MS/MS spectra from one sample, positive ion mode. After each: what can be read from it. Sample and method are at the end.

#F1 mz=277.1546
70.065  2 / 72.044  3 (C3H6NO+) / 84.081  3 (C5H10N+) / 86.097  32 (C5H12N+) / 87.100  2 / 91.054  4 (C7H7+) / 107.049  54 (C7H7O+) / 108.052  4 / 114.092  9 (C6H12NO+) / 119.049  6 (C8H7O+) / 121.065  5 (C8H9O+) / 126.091  3 (C7H12NO+) / 136.076  100 (C8H10NO+) / 137.079  10 / 148.076  3 (C9H10NO+) / 171.113  16 (C8H15N2O2+) / 204.139  31 (C13H18NO+ (loss of C2H3NO2)) / 205.097  2 / 205.142  5 / 232.134  9 (C14H18NO2+ (loss of CH3NO)) / 249.160  8 (C14H21N2O2+ (loss of CO)) / 277.155  5 (precursor)
-> [M+H]+, C15H20N2O3, CC(C)CC1NC(=O)C(Cc2ccc(O)cc2)NC1=O, Cyclo(Tyr-Leu) [level 2] A positional isomer or stereoisomer could give the same spectrum. Belongs to Organic acids and derivatives / Carboxylic acids and derivatives. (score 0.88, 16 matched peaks). RT = 7.5 min

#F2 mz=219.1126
70.065  3 / 72.044  6 (C3H6NO+) / 91.054  6 (C7H7+) / 95.085  4 / 98.097  2 / 103.054  4 / 105.070  2 / 107.049  2 / 110.060  33 (C6H8NO+) / 113.035  3 / 120.081  100 (C8H10N+ (loss of C4H5NO2)) / 121.065  4 (C8H9O+ (loss of C4H6N2O)) / 121.084  8 / 128.058  9 / 131.002  2 / 146.096  15 (C10H12N+ (loss of C2H3NO2)) / 147.100  2 / 174.091  3 / 199.123  33 / 200.127  9 / 217.134  4 / 219.114  3 (precursor)
-> Likely formula C12H14N2O2 ([M+H]+, ion C12H15N2O2+). Likely class: Carboxylic acids and derivatives. (p = 0.97). RT = 7.6 min.
Structure candidates for C12H14N2O2 [M+H]+, most likely first: Cyclo(L-Phe-Ala), CC1NC(=O)C(Cc2ccccc2)NC1=O, p=0.26; other, p=0.74

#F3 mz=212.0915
70.065  100 (C4H8N+) / 71.069  7 / 83.013  3 / 84.960  4 / 86.097  7 / 91.054  7 (C7H7+) / 95.086  2 / 97.029  13 (C5H5O2+) / 98.060  3 / 114.092  6 (C6H12NO+ (loss of C4H2O3)) / 115.039  10 (C5H7O3+ (loss of C5H7NO)) / 119.049  6 (C8H7O+ (loss of C2H7NO3)) / 125.024  14 (C6H5O3+ (loss of C4H9NO)) / 138.128  4 / 151.075  11 (C9H11O2+ (loss of CH3NO2)) / 152.071  4 (C8H10NO2+ (loss of C2H4O2)) / 154.074  3 / 154.086  3 / 183.149  5 / 184.097  5 (C9H14NO3+ (loss of CO)) / 194.081  9 (C10H12NO3+ (loss of H2O)) / 212.092  4 (precursor)
-> Likely formula C10H13NO4 ([M+H]+, ion C10H14NO4+). (p = 0.72). RT = 7.6 min

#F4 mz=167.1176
70.065  8 (C4H8N+ (loss of C5H7NO)) / 80.049  5 (C5H6N+ (loss of C4H9NO)) / 82.065  6 (C5H8N+ (loss of C4H7NO)) / 84.960  29 / 94.065  7 (C6H8N+ (loss of C3H7NO)) / 100.076  22 (C5H10NO+ (loss of C4H5N)) / 109.076  8 (C6H9N2+ (loss of C3H6O)) / 110.060  11 (C6H8NO+ (loss of C3H7N)) / 120.080  7 (C8H10N+ (loss of CH5NO)) / 121.076  9 (C7H9N2+ (loss of C2H6O)) / 122.084  19 (C7H10N2+•) / 123.092  15 (C7H11N2+ (loss of C2H4O)) / 124.099  21 / 126.092  12 (C7H12NO+ (loss of C2H3N)) / 134.084  18 (C8H10N2+•) / 135.092  4 (C8H11N2+ (loss of CH4O)) / 136.100  23 (C8H12N2+•) / 137.108  100 (C8H13N2+ (loss of CH2O)) / 138.111  11 / 149.108  79 (C9H13N2+ (loss of H2O)) / 150.112  7 / 167.118  33 (precursor)
-> Likely formula C9H14N2O ([M+H]+, ion C9H15N2O+). (p = 0.93). RT = 7.7 min.
Structure candidates for C9H14N2O [M+H]+, most likely first: 2-(3,5,6-trimethylpyrazin-2-yl)ethanol, Cc1nc(C)c(CCO)nc1C, p=0.18; other, p=0.82

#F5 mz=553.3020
86.097  8 (C5H12N+) / 107.049  3 / 136.076  20 (C8H10NO+) / 137.079  2 / 171.113  4 (C8H15N2O2+) / 204.139  3 / 232.134  4 (C14H18NO2+) / 249.160  22 (C14H21N2O2+) / 250.163  4 / 266.101  1 / 277.155  100 (C15H21N2O3+) / 278.158  18 / 279.161  2
-> Ion formula C30H41N4O6+; adduct and structure open. Likely class: Carboxylic acids and derivatives. (p = 0.99). RT = 7.7 min

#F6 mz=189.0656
56.965  2 / 70.065  4 / 84.081  3 / 86.060  2 / 91.054  4 / 98.097  2 / 107.049  4 / 109.076  2 / 116.050  9 (C8H6N+ (loss of C2H3NO2)) / 120.080  2 / 128.050  4 (C9H6N+ (loss of CH3NO2)) / 130.065  2 / 131.002  2 / 144.044  15 (C9H6NO+ (loss of CH3NO)) / 145.047  1 / 146.061  2 / 172.039  100 (C10H6NO2+ (loss of NH3)) / 172.088  2 / 172.098  2 / 173.043  13 / 174.046  1 / 187.123  52
-> Likely formula C10H8N2O2 ([M+H]+, ion C10H9N2O2+). (p = 0.92). RT = 7.7 min

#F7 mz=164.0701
80.050  1 (C5H6N+ (loss of C4H4O2)) / 84.960  1 / 91.054  5 (C7H7+ (loss of C2H3NO2)) / 95.037  3 (C5H5NO+•) / 96.044  3 (C5H6NO+ (loss of C4H4O)) / 106.065  2 (C7H8N+ (loss of C2H2O2)) / 108.044  14 (C6H6NO+ (loss of C3H4O)) / 109.048  1 / 117.058  2 / 118.065  4 (C8H8N+ (loss of CH2O2)) / 120.045  4 (C7H6NO+ (loss of C2H4O)) / 121.052  22 (C7H7NO+•) / 122.060  7 (C7H8NO+ (loss of C2H2O)) / 134.060  2 (C8H8NO+ (loss of CH2O)) / 136.076  13 (C8H10NO+ (loss of CO)) / 137.079  1 / 146.060  16 (C9H8NO+ (loss of H2O)) / 147.064  2 / 149.047  13 (C8H7NO2+•) / 149.107  1 / 150.051  1 / 164.071  100 (precursor)
-> Likely formula C9H9NO2 ([M+H]+, ion C9H10NO2+). (p = 0.94). RT = 7.9 min.
Structure candidates for C9H9NO2 [M+H]+, most likely first: 3,4-dihydro-2H-quinolizine-1,6-dione, O=C1CCCn2c1cccc2=O, p=0.18; 3-hydroxy-5-methyl-5,6-dihydrocyclopenta[b]pyridin-7-one, CC1CC(=O)c2ncc(O)cc21, p=0.14; other, p=0.68

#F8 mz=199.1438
67.054  2 / 69.070  2 / 70.065  9 (C4H8N+) / 72.081  100 (C4H10N+) / 73.084  5 / 83.085  2 / 84.081  2 / 86.097  4 / 98.060  2 / 100.076  20 (C5H10NO+ (loss of C5H9NO)) / 109.101  1 / 112.076  2 / 112.112  2 / 113.035  2 / 124.112  2 / 126.128  50 (C8H16N+ (loss of C2H3NO2)) / 127.131  5 / 129.102  1 / 154.123  3 / 171.149  4 / 197.129  2 / 199.144  4 (precursor)
-> Ion formula C10H19N2O2+; adduct and structure open. Likely class: Carboxylic acids and derivatives. (p = 1.00). RT = 7.9 min

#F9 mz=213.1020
70.065  22 (C4H8N+) / 71.069  2 / 86.097  7 / 98.060  2 / 114.092  5 / 138.128  4 / 154.074  4 / 155.154  2 / 183.149  3 / 194.082  1 / 194.118  1 / 195.092  100 (C13H11N2+ (loss of H2O)) / 196.095  16 / 197.098  1 / 211.145  7 / 213.103  2 (precursor)
-> Likely formula C13H12N2O ([M+H]+, ion C13H13N2O+). (p = 0.98). RT = 8.0 min.
Structure candidates for C13H12N2O [M+H]+, most likely first: Cordysinin C, CC(O)c1nccc2c1[nH]c1ccccc12, p=0.24; 2-(9H-beta-Carbolin-1-yl)ethanol, OCCc1nccc2c1[nH]c1ccccc12, p=0.17; 2-(1H-perimidin-2-yl)ethanol, OCCC1=Nc2cccc3cccc(c23)N1, p=0.06; 1-(1H-perimidin-2-yl)ethanol, CC(O)C1=Nc2cccc3cccc(c23)N1, p=0.05; other, p=0.48

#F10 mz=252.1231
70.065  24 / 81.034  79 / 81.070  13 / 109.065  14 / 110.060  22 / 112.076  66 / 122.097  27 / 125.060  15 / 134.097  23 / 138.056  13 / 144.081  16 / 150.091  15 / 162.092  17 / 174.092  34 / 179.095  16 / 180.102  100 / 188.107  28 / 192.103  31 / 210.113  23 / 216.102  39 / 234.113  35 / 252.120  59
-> Unassigned. RT = 8.1 min

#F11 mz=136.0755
65.038  6 (C5H5+ (loss of C3H5NO)) / 91.054  100 (C7H7+ (loss of CH3NO)) / 92.049  17 (C6H6N+ (loss of C2H4O)) / 94.065  1 / 105.045  1 / 110.060  3 / 118.065  1 / 120.045  18 (C7H6NO+ (loss of CH4)) / 136.077  1 (precursor)
-> Ion formula C8H10NO+; adduct and structure open. (p = 1.00). RT = 8.2 min

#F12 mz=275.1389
70.065  12 (C4H8N+) / 84.081  67 (C5H10N+) / 86.097  70 (C5H12N+) / 102.091  25 (C5H12NO+) / 107.049  58 (C7H7O+) / 114.091  13 (C6H12NO+) / 120.081  36 (C8H10N+) / 130.065  17 (C9H8N+) / 130.086  25 (C6H12NO2+) / 136.076  100 (C8H10NO+) / 152.071  12 (C8H10NO2+) / 172.113  73 (C12H14N+) / 202.085  26 / 204.139  86 (C13H18NO+ (loss of C2HNO2)) / 211.124  34 (C14H15N2+ (loss of CH2O2 + H2O)) / 211.144  17 / 229.098  20 (C13H13N2O2+ (loss of C2H6O)) / 229.134  28 (C14H17N2O+ (loss of CH2O2)) / 249.160  14 / 257.129  54 (C15H17N2O2+ (loss of H2O)) / 260.201  13 / 275.140  12 (precursor)
-> Ion formula C15H19N2O3+; adduct and structure open. (p = 0.97). RT = 8.2 min.
Structure candidates for C15H18N2O3 [M+H]+, most likely first: O=C1NC(Cc2ccc(O)cc2)C(=O)N2CCCCC12, p=0.28; O=C1NC2(CCCC2)C(=O)NC1Cc1ccc(O)cc1, p=0.08; other, p=0.64

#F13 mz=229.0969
67.054  1 / 70.065  4 (C4H8N+) / 72.081  24 / 86.097  3 / 91.054  5 (C7H7+) / 95.085  4 / 99.092  1 / 105.070  2 (C8H9+) / 113.023  2 / 114.091  2 / 118.086  1 / 182.118  1 / 184.099  2 / 186.078  1 / 187.087  9 (C11H11N2O+ (loss of C2H2O)) / 201.103  1 / 211.087  33 (C13H11N2O+ (loss of H2O)) / 212.090  4 / 212.107  3 / 214.074  6 (C12H10N2O2+•) / 227.119  2 / 229.097  100 (precursor)
-> Ion formula C13H13N2O2+; adduct and structure open. (p = 0.94). RT = 8.2 min

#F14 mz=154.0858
67.054  25 (C5H7+ (loss of C3H5NO2)) / 70.065  43 (C4H8N+ (loss of C4H4O2)) / 77.038  4 (C6H5+ (loss of C2H7NO2)) / 79.054  9 (C6H7+ (loss of C2H5NO2)) / 80.050  6 (C5H6N+ (loss of C3H6O2)) / 81.033  7 (C5H5O+ (loss of C3H7NO)) / 85.028  17 (C4H5O2+ (loss of C4H7N)) / 93.057  8 / 94.029  12 (C5H4NO+ (loss of C3H8O)) / 94.065  100 (C6H8N+ (loss of C2H4O2)) / 95.049  7 (C6H7O+ (loss of C2H5NO)) / 95.069  7 / 105.045  7 / 110.061  4 (C6H8NO+ (loss of C2H4O)) / 111.044  6 (C6H7O2+ (loss of C2H5N)) / 112.076  8 (C6H10NO+ (loss of C2H2O)) / 122.060  94 (C7H8NO+ (loss of CH4O)) / 123.065  11 / 123.092  5 / 126.092  5 (C7H12NO+ (loss of CO)) / 135.092  5 / 154.086  32 (precursor)
-> Likely formula C8H11NO2 ([M+H]+, ion C8H12NO2+). (p = 0.97). RT = 8.3 min.
Structure candidates for C8H11NO2 [M+H]+, most likely first: methyl 3-pyrrolidin-2-ylprop-2-ynoate, COC(=O)C#CC1CCCN1, p=0.43; 1-methoxy-5,6,7,8-tetrahydropyrrolizin-3-one, COC1=CC(=O)N2CCCC12, p=0.03; other, p=0.54

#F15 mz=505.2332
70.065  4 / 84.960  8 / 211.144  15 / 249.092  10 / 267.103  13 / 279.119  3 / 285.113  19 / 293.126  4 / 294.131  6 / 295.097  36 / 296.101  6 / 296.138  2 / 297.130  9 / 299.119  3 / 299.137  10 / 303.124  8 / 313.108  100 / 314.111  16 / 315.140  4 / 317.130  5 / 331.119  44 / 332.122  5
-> Unknown. RT = 8.3 min

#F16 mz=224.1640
59.049  4 / 70.065  4 / 106.065  5 (C7H8N+) / 108.081  5 (C7H10N+) / 110.060  5 (C6H8NO+) / 118.066  17 (C8H8N+) / 120.081  20 (C8H10N+) / 132.081  7 / 133.088  11 / 146.097  12 (C10H12N+ (loss of C3H10O2)) / 147.104  8 / 148.112  100 (C10H14N+ (loss of C3H8O2)) / 149.116  12 / 158.097  6 (C11H12N+ (loss of C2H10O2)) / 173.120  6 / 188.144  36 (C13H18N+ (loss of 2 H2O)) / 189.147  5 / 204.102  10 / 206.154  82 (C13H20NO+ (loss of H2O)) / 207.158  12 / 222.103  11 / 224.165  12 (precursor)
-> Likely formula C13H21NO2 ([M+H]+, ion C13H22NO2+). Likely class: Benzene and substituted derivatives. (p = 0.98). RT = 8.4 min.
Structure candidates for C13H21NO2 [M+H]+, most likely first: 1-[N-(2-hydroxypropyl)-4-methylanilino]propan-2-ol, Cc1ccc(N(CC(C)O)CC(C)O)cc1, p=0.34; 1-[N-(2-hydroxypropyl)-3-methylanilino]propan-2-ol, Cc1cccc(N(CC(C)O)CC(C)O)c1, p=0.15; 1-[N-(2-hydroxypropyl)-2-methylanilino]propan-2-ol, Cc1ccccc1N(CC(C)O)CC(C)O, p=0.06; other, p=0.45

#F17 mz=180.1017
70.065  3 / 80.049  2 / 84.081  3 / 91.055  2 (C7H7+ (loss of C3H7NO2)) / 108.081  11 (C7H10N+ (loss of C3H4O2)) / 109.011  3 / 109.053  2 / 118.065  2 (C8H8N+ (loss of C2H6O2)) / 120.081  100 (C8H10N+ (loss of C2H4O2)) / 121.065  3 / 121.084  9 / 122.097  2 / 125.107  2 / 135.092  2 / 136.022  4 / 136.112  2 / 138.092  1 / 150.091  2 / 162.092  5 (C10H12NO+ (loss of H2O)) / 164.017  8 / 178.087  2 / 180.102  14 (precursor)
-> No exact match. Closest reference: 2-Hydroxy-N-phenylpropanamide, CC(O)C(=O)Nc1ccccc1 ([M+H]+ 166.0863), shifted by +14.0157 (+CH2). 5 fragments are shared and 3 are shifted. Formula C10H13NO2, [M+H]+. The scaffold is a hypothesis. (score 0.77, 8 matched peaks). RT = 8.5 min

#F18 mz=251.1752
70.065  3 (C4H8N+) / 72.081  1 (C4H10N+) / 86.096  10 (C5H12N+) / 95.085  1 (C7H11+) / 98.060  2 (C5H8NO+) / 120.081  5 (C8H10N+) / 128.107  2 (C7H14NO+) / 137.108  7 (C8H13N2+) / 148.076  3 (C9H10NO+) / 203.119  1 (C12H15N2O+ (loss of C2H8O)) / 204.139  1 (C13H18NO+ (loss of CH5NO)) / 205.170  6 (C13H21N2+ (loss of CH2O2)) / 206.173  1 / 211.144  7 (C11H19N2O2+ (loss of C3H4)) / 212.146  1 / 213.160  3 (C11H21N2O2+ (loss of C3H2)) / 216.103  1 / 223.108  1 / 234.113  1 / 241.119  5 / 249.160  1 / 251.176  100 (precursor)
-> Ion formula C14H23N2O2+; adduct and structure open. (p = 0.94). RT = 8.6 min

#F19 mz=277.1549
70.065  17 (C4H8N+) / 84.044  9 (C4H6NO+) / 84.081  7 (C5H10N+) / 85.065  9 (C5H9O+) / 86.097  47 (C5H12N+) / 95.086  7 (C7H11+) / 107.049  84 (C7H7O+) / 114.092  9 (C6H12NO+) / 119.049  7 (C8H7O+) / 120.081  18 (C8H10N+) / 121.065  7 (C8H9O+) / 136.076  100 (C8H10NO+) / 137.080  11 / 171.113  25 (C8H15N2O2+) / 196.076  19 (C13H10NO+ (loss of C2H11NO2)) / 204.139  25 (C13H18NO+ (loss of C2H3NO2)) / 232.133  8 (C14H18NO2+ (loss of CH3NO)) / 245.129  51 (C14H17N2O2+ (loss of CH4O)) / 246.132  10 / 249.160  7 (C14H21N2O2+ (loss of CO)) / 260.201  19 / 277.155  21 (precursor)
-> Ion formula C15H21N2O3+; adduct and structure open. Likely class: Carboxylic acids and derivatives. (p = 0.99). RT = 8.6 min

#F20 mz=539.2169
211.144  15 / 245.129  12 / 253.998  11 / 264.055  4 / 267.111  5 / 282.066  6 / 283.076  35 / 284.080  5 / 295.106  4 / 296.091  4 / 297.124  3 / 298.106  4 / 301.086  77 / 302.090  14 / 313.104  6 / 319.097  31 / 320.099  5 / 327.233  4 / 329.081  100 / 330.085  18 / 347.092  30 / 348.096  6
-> No annotation. RT = 8.9 min

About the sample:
Acquired on: maXis
Preparation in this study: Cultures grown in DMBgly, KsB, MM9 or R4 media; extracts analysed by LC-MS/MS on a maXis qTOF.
Run type: medium control
Medium: R4
Data set: Dataset Creation from GNPS Molcular Networking - Pseudomonas, streptomycetes, and Nocardia spp.
Tags: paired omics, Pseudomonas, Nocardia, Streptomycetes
